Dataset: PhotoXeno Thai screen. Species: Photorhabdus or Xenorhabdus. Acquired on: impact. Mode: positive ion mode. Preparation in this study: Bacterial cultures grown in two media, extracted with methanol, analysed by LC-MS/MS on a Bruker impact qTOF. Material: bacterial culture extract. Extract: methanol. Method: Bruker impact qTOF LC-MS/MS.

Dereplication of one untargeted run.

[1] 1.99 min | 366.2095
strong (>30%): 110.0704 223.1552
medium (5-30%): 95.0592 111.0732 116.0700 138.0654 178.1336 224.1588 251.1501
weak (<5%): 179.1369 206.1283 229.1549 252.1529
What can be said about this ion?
C17H28N5O4+; most likely C17H27N5O4 as [M+H]+. No structure assigned. Confidence 0.99.
Ranked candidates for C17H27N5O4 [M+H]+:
  CC(C)CC(NC(=O)C(N)Cc1cnc[nH]1)C(=O)N1CCCC1C(=O)O 44%
  CCC(C)C(NC(=O)C(N)Cc1cnc[nH]1)C(=O)N1CCCC1C(=O)O 16%
  not listed 40%

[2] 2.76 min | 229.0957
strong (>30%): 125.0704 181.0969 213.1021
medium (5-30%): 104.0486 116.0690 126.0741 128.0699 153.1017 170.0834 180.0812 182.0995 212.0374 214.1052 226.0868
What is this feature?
Formula only (level 4): ion C13H13N2O2+; adduct uncertain.

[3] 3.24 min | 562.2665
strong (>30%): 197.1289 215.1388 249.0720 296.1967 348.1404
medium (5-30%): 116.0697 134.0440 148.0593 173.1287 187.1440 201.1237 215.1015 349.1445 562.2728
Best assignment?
C23H40N5O11+; most likely C23H39N5O11 as [M+H]+. No structure assigned. Confidence 0.97.

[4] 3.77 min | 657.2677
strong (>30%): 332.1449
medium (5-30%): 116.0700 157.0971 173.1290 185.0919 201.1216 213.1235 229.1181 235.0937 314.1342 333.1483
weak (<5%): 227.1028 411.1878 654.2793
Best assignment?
C27H41N6O13+; most likely C27H40N6O13 as [M+H]+. No structure assigned. Confidence 0.90.
Ranked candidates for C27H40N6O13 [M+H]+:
  CC(C)C(NC(=O)C(CC(=O)O)NC(=O)C1CCC(=O)N1)C(=O)N1CCCC1C(=O)NC(CO)C(=O)NC(CCC(=O)O)C(=O)O (in silico) 22%
  not listed 78%

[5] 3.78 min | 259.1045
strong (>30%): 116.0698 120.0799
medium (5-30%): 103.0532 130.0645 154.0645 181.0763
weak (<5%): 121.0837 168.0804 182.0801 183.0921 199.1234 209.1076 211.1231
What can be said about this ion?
Ion formula C14H15N2O3+; adduct and structure open. Confidence 0.98.
